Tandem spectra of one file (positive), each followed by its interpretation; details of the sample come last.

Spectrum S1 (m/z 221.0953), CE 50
56.0494 [611] [C3H6N+] 60.0443 [1000] [C2H6NO+] 61.0106 [341] [C2H5S+] 62.0485 [196] 86.0963 [640] [C5H12N+] 87.1000 [156] 104.0527 [521] [C4H10NS+] 133.0317 [272] [C5H9O2S+ (C3H8N2O lost)] 134.1068 [158] 150.0582 [376] [C5H12NO2S+ (C3H5NO lost)]
Annotation: Likely formula C8H16N2O3S ([M+H]+, ion C8H17N2O3S+). Class: Carboxylic acids and derivatives. Confidence 1.00. Elutes at 7.3 min.
Candidates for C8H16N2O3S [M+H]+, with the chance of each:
  Alanyl-methionine, CSCCC(NC(=O)C(C)N)C(=O)O (45%)
  not listed (55%)

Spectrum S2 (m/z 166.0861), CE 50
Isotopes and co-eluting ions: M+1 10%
103.0541 [132] [C8H7+ (CH5NO2 lost)] 107.0491 [34] [C7H7O+ (C2H5NO lost)] 120.0807 [1000] [C8H10N+ (CH2O2 lost)]
Annotation: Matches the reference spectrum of Phenylalanine. Formula C9H11NO2, ion [M+H]+, structure C(N)(Cc1ccccc1)C(=O)O. Compound class: Carboxylic acids and derivatives. Elutes at 7.3 min.

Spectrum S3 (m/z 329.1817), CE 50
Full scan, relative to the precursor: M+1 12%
60.0556 [114] 70.0651 [1000] [C4H8N+] 86.0965 [295] [C5H12N+] 112.0872 [166] [C5H10N3+] 127.0866 [125] [C6H11N2O+] 175.1189 [217] [C6H15N4O2+] 201.0982 [112] [C7H13N4O3+] 218.1250 [131] 271.1769 [92] [C12H23N4O3+ (C2H2O2 lost)] 288.2030 [173]
Annotation: Likely formula C14H24N4O5 ([M+H]+, ion C14H25N4O5+). Confidence 0.93. Elutes at 7.3 min.

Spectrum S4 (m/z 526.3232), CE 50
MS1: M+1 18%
70.0650 [1000] [C4H8N+] 72.0807 [55] [C4H10N+] 86.0964 [99] [C5H12N+] 169.1336 [52] [C9H17N2O+] 197.1290 [47] [C10H17N2O2+] 215.1398 [33] 217.1186 [70] [C9H17N2O4+] 229.1545 [84] [C11H21N2O3+] 312.1920 [57] [C15H26N3O4+] 427.2533 [78]
Annotation: Likely formula C25H43N5O7 ([M+H]+, ion C25H44N5O7+). Class: Polypeptides. Confidence 0.99. Elutes at 7.3 min.

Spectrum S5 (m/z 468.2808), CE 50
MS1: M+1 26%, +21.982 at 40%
70.0650 [1000] [C4H8N+] 84.0445 [164] [C4H6NO+] 84.0806 [248] [C5H10N+] 86.0961 [271] [C5H12N+] 95.0604 [147] [C5H7N2+] 130.0857 [103] [C6H12NO2+] 136.0871 [187] [C7H10N3+] 147.1123 [96] [C6H15N2O2+] 181.0973 [250] [C9H13N2O2+] 468.2832 [122] [precursor]
Annotation: Likely formula C22H37N5O6 ([M+H]+, ion C22H38N5O6+). Class: Polypeptides. Confidence 0.95. Elutes at 7.3 min.
Candidates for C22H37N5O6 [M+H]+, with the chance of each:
  CCC(C)C(NC(=O)C1CCCN1C(=O)C1CCC(=O)N1)C(=O)NC(CCCCN)C(=O)O (in silico) (8%)
  CC(C)CC(NC(=O)C1CCCN1C(=O)C1CCC(=O)N1)C(=O)NC(CCCCN)C(=O)O (in silico) (7%)
  not listed (85%)

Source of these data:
Species: Escherichia coli
Acquired on: Thermo Orbitrap Exploris 240
Time: 4 h
Dose: 4x MIC
Strain: clinical isolate
Material: culture supernatant
Study: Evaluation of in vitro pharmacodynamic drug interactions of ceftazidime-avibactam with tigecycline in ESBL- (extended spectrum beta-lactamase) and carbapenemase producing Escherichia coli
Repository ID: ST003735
